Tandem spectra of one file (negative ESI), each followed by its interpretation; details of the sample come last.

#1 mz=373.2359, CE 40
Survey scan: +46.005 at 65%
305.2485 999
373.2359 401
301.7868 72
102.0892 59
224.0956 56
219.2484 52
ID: Unassigned. Eluted at 171 s.

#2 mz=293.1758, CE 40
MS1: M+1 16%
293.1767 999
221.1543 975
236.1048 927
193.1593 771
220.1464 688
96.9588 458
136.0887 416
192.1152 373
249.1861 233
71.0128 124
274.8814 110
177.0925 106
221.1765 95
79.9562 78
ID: Precursor ion composition C17H25O4-; no structure assigned. Eluted at 175 s.
Assigned peaks: 293.1767 C17H25O4- (precursor); 249.1861 C16H25O2- (CO2 lost); 236.1048 C13H16O4-•; 221.1543 C14H21O2- (C3H4O2 lost); 220.1464 C14H20O2-•; 193.1593 C13H21O-; 192.1152 C12H16O2-•; 177.0925 C11H13O2-; 136.0887 C9H12O-•; 71.0128 C3H3O2-

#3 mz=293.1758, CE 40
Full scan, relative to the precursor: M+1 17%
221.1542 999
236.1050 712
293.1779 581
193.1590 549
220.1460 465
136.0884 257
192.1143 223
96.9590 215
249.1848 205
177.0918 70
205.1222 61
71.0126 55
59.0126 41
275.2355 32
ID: Precursor ion composition C17H25O4-; no structure assigned. Eluted at 180 s.
Assigned peaks: 293.1779 C17H25O4- (precursor); 249.1848 C16H25O2- (CO2 lost); 236.1050 C13H16O4-•; 221.1542 C14H21O2- (C3H4O2 lost); 220.1460 C14H20O2-•; 205.1222 C13H17O2- (C4H8O2 lost); 193.1590 C13H21O-; 192.1143 C12H16O2-•; 177.0918 C11H13O2-; 136.0884 C9H12O-•

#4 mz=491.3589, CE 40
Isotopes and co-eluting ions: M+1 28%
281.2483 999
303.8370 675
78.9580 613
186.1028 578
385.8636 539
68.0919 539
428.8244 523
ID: Unknown. Eluted at 181 s.

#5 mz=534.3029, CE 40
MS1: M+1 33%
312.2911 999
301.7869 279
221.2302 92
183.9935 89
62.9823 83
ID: No annotation. Eluted at 182 s.

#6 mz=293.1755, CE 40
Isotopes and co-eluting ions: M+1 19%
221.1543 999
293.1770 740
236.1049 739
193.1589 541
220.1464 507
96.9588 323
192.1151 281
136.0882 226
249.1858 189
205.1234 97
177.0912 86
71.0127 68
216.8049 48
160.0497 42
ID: Precursor ion composition C17H25O4-; no structure assigned. Eluted at 185 s.
Assigned peaks: 293.1770 C17H25O4- (precursor); 249.1858 C16H25O2- (CO2 lost); 236.1049 C13H16O4-•; 221.1543 C14H21O2- (C3H4O2 lost); 220.1464 C14H20O2-•; 205.1234 C13H17O2- (C4H8O2 lost); 193.1589 C13H21O-; 192.1151 C12H16O2-•; 177.0912 C11H13O2-; 136.0882 C9H12O-•

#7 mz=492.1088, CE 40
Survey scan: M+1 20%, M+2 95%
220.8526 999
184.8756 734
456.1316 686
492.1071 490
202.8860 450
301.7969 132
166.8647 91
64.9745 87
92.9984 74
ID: Not annotated. Eluted at 186 s.

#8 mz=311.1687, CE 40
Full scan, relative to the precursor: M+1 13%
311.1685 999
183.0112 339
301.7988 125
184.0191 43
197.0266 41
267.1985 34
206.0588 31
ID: Likely formula C17H28O3S ([M-H]-, ion C17H27O3S-). Likely class: Benzene and substituted derivatives. Eluted at 193 s.
Assigned peaks: 311.1685 C17H27O3S- (precursor); 197.0266 C9H9O3S-; 184.0191 C8H8O3S-•; 183.0112 C8H7O3S-
Structure candidates for C17H28O3S [M-H]-, most likely first: 4-undecan-3-ylbenzenesulfonic acid, CCCCCCCCC(CC)c1ccc(S(=O)(=O)O)cc1, p=13%; 4-undecan-6-ylbenzenesulfonic acid, CCCCCC(CCCCC)c1ccc(S(=O)(=O)O)cc1, p=11%; C11-LAS, CCCCCCC(CCCC)c1ccc(S(=O)(=O)O)cc1, p=7%; 4-undecan-2-ylbenzenesulfonic acid, CCCCCCCCCC(C)c1ccc(S(=O)(=O)O)cc1, p=7%; none of these, p=62%

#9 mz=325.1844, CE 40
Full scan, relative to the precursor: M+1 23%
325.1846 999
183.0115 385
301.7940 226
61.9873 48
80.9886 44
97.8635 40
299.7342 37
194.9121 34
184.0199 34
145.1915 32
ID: Composition C18H29O3S-; not identified further. Likely class: Benzene and substituted derivatives. Eluted at 197 s.
Assigned peaks: 325.1846 C18H29O3S- (precursor); 183.0115 C8H7O3S-

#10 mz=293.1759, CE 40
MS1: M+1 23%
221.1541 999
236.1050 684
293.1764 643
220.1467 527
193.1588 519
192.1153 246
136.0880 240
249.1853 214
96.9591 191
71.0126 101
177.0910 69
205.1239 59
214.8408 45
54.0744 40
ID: Formula only (level 4): ion C17H25O4-; adduct uncertain. Eluted at 198 s.
Assigned peaks: 293.1764 C17H25O4- (precursor); 249.1853 C16H25O2- (CO2 lost); 236.1050 C13H16O4-•; 221.1541 C14H21O2- (C3H4O2 lost); 220.1467 C14H20O2-•; 205.1239 C13H17O2- (C4H8O2 lost); 193.1588 C13H21O-; 192.1153 C12H16O2-•; 177.0910 C11H13O2-

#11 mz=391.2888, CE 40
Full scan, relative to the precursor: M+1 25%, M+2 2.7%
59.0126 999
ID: No confident match or formula. Eluted at 201 s.

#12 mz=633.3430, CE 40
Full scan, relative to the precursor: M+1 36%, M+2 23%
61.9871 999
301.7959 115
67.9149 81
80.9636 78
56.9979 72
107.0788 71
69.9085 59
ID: No confident match or formula. Eluted at 205 s.

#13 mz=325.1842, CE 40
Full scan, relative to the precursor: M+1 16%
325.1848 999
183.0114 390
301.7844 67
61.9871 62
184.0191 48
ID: Composition C18H29O3S-; not identified further. Likely class: Benzene and substituted derivatives. Eluted at 206 s.
Assigned peaks: 325.1848 C18H29O3S- (precursor); 184.0191 C8H8O3S-•; 183.0114 C8H7O3S-

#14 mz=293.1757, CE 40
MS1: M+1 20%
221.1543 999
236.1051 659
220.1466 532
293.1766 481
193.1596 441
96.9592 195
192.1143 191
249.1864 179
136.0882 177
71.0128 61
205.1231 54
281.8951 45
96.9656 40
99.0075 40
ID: The ion is best explained as C17H25O4-. Eluted at 207 s.
Assigned peaks: 293.1766 C17H25O4- (precursor); 249.1864 C16H25O2- (CO2 lost); 236.1051 C13H16O4-•; 221.1543 C14H21O2- (C3H4O2 lost); 220.1466 C14H20O2-•; 205.1231 C13H17O2- (C4H8O2 lost); 193.1596 C13H21O-; 192.1143 C12H16O2-•; 136.0882 C9H12O-•; 71.0128 C3H3O2-

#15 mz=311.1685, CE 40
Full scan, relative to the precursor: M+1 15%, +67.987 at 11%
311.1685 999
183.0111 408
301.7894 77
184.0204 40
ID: Likely formula C17H28O3S ([M-H]-, ion C17H27O3S-). Likely class: Benzene and substituted derivatives. Eluted at 208 s.
Assigned peaks: 311.1685 C17H27O3S- (precursor); 183.0111 C8H7O3S-
Structure candidates for C17H28O3S [M-H]-, most likely first: 4-undecan-3-ylbenzenesulfonic acid, CCCCCCCCC(CC)c1ccc(S(=O)(=O)O)cc1, p=13%; 4-undecan-6-ylbenzenesulfonic acid, CCCCCC(CCCCC)c1ccc(S(=O)(=O)O)cc1, p=11%; C11-LAS, CCCCCCC(CCCC)c1ccc(S(=O)(=O)O)cc1, p=7%; 4-undecan-2-ylbenzenesulfonic acid, CCCCCCCCCC(C)c1ccc(S(=O)(=O)O)cc1, p=7%; none of these, p=62%

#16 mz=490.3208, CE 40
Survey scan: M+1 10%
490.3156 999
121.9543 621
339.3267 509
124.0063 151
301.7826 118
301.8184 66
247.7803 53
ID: Not annotated. Eluted at 209 s.

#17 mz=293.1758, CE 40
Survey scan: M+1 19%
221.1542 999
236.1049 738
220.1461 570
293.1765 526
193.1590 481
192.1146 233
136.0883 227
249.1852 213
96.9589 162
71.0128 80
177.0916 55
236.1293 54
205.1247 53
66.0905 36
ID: The ion is best explained as C17H25O4-. Eluted at 212 s.
Assigned peaks: 293.1765 C17H25O4- (precursor); 249.1852 C16H25O2- (CO2 lost); 236.1049 C13H16O4-•; 221.1542 C14H21O2- (C3H4O2 lost); 220.1461 C14H20O2-•; 193.1590 C13H21O-; 192.1146 C12H16O2-•; 177.0916 C11H13O2-; 136.0883 C9H12O-•; 71.0128 C3H3O2-

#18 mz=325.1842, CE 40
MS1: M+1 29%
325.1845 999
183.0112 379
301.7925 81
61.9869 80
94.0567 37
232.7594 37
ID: Composition C18H29O3S-; not identified further. Likely class: Benzene and substituted derivatives. Eluted at 212 s.
Assigned peaks: 325.1845 C18H29O3S- (precursor); 183.0112 C8H7O3S-

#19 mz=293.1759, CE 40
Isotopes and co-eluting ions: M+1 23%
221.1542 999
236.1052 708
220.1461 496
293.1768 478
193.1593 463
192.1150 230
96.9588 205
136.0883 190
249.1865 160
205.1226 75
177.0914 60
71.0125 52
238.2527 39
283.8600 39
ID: The ion is best explained as C17H25O4-. Eluted at 216 s.
Assigned peaks: 293.1768 C17H25O4- (precursor); 249.1865 C16H25O2- (CO2 lost); 236.1052 C13H16O4-•; 221.1542 C14H21O2- (C3H4O2 lost); 220.1461 C14H20O2-•; 205.1226 C13H17O2- (C4H8O2 lost); 193.1593 C13H21O-; 192.1150 C12H16O2-•; 177.0914 C11H13O2-; 136.0883 C9H12O-•

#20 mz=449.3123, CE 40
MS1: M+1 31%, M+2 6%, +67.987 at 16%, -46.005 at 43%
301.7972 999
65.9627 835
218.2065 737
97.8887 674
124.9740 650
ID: No annotation. Eluted at 216 s.

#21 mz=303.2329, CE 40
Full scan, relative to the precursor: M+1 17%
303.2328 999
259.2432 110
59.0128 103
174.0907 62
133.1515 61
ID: Composition C20H31O2-; not identified further. Likely class: Fatty Acyls. Possibly formed in the source. Eluted at 217 s.
Assigned peaks: 303.2328 C20H31O2- (precursor); 259.2432 C19H31- (CO2 lost); 59.0128 C2H3O2-

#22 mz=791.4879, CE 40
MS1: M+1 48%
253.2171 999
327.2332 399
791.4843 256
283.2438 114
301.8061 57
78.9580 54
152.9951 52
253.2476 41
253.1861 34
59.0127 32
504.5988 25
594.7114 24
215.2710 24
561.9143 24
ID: phosphatidylglycerol (or its isomer BMP); PG 16:1_22:6; C44H73O10P; [M-H]-. Double-bond positions are not determined. Eluted at 219 s.
Assigned peaks: 791.4843 C44H72O10P- (precursor); 327.2332 C22H31O2-; 253.2171 C16H29O2-; 152.9951 C3H6O5P-; 78.9580 O3P-

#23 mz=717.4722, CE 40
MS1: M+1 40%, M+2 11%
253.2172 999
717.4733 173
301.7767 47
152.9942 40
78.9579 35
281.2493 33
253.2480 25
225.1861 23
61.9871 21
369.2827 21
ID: PG 16:1_16:1, C38H71O10P, [M-H]-; phosphatidylglycerol (or its isomer BMP) by its class-specific fragments. Eluted at 222 s.
Assigned peaks: 717.4733 C38H70O10P- (precursor); 253.2172 C16H29O2-

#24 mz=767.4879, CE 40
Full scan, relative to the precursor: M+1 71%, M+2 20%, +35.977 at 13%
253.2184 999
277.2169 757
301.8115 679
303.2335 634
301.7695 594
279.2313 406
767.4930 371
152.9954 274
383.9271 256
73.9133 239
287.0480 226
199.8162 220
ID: Level 3: PG 36:5 | C42H73O10P | [M-H]-. Eluted at 224 s.
Assigned peaks: 767.4930 C42H72O10P- (precursor); 303.2335 C20H31O2-; 287.0480 C15H12O4P-; 277.2169 C18H29O2-; 152.9954 C3H6O5P-

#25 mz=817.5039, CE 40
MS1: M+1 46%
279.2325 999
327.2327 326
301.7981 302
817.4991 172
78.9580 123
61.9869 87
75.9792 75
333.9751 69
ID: Best ion formula, uncertain: C46H74O10P-. Eluted at 225 s.
Assigned peaks: 817.4991 C46H74O10P- (precursor); 327.2327 C22H31O2-; 279.2325 C18H31O2-; 78.9580 O3P-

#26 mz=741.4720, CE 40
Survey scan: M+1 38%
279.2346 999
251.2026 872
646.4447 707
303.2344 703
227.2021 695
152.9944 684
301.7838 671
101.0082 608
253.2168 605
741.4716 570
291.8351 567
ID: phosphatidylglycerol (or its isomer BMP); PG 14:0_20:4; C40H71O10P; [M-H]-. Eluted at 225 s.
Assigned peaks: 741.4716 C40H70O10P- (precursor); 253.2168 C16H29O2-; 227.2021 C14H27O2-

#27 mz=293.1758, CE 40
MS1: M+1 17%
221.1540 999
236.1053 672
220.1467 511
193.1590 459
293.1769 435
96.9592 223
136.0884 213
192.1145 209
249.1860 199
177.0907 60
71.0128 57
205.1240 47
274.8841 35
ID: The ion is best explained as C17H25O4-. Eluted at 225 s.
Assigned peaks: 293.1769 C17H25O4- (precursor); 249.1860 C16H25O2- (CO2 lost); 236.1053 C13H16O4-•; 221.1540 C14H21O2- (C3H4O2 lost); 220.1467 C14H20O2-•; 205.1240 C13H17O2- (C4H8O2 lost); 193.1590 C13H21O-; 192.1145 C12H16O2-•; 136.0884 C9H12O-•; 71.0128 C3H3O2-

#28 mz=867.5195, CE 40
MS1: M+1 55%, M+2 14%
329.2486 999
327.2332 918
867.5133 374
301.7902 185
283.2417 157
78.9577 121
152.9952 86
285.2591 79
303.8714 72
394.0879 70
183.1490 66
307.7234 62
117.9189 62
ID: Lipid: PG 22:5_22:6 (C50H77O10P, [M-H]-). Eluted at 226 s.
Assigned peaks: 867.5133 C50H76O10P- (precursor); 329.2486 C22H33O2-; 327.2332 C22H31O2-; 285.2591 C21H33-; 283.2417 C21H31-; 152.9952 C3H6O5P-

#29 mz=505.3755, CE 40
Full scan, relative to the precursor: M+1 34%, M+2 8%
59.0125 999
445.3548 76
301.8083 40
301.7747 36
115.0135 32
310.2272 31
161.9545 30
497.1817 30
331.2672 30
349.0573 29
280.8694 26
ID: No confident match or formula. Eluted at 228 s.

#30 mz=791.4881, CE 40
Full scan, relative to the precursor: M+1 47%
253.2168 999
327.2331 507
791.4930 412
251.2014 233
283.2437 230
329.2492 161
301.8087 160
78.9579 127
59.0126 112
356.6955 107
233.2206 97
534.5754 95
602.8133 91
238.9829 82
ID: Likely formula C44H73O10P ([M-H]-, ion C44H72O10P-). Likely class: Glycerophospholipids. Eluted at 228 s.
Assigned peaks: 791.4930 C44H72O10P- (precursor); 327.2331 C22H31O2-; 253.2168 C16H29O2-; 251.2014 C16H27O2-

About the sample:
Sample origin: Homo sapiens; Rickettsia parkeri
MS platform: Thermo Q Exactive HF hybrid Orbitrap
Study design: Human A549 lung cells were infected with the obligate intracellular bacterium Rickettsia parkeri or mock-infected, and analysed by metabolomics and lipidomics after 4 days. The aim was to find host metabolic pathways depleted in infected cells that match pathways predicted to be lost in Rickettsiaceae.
Treatment: Rickettsia parkeri infection
Material: A549 cells
Strain: A549
Time: 4 days
Title: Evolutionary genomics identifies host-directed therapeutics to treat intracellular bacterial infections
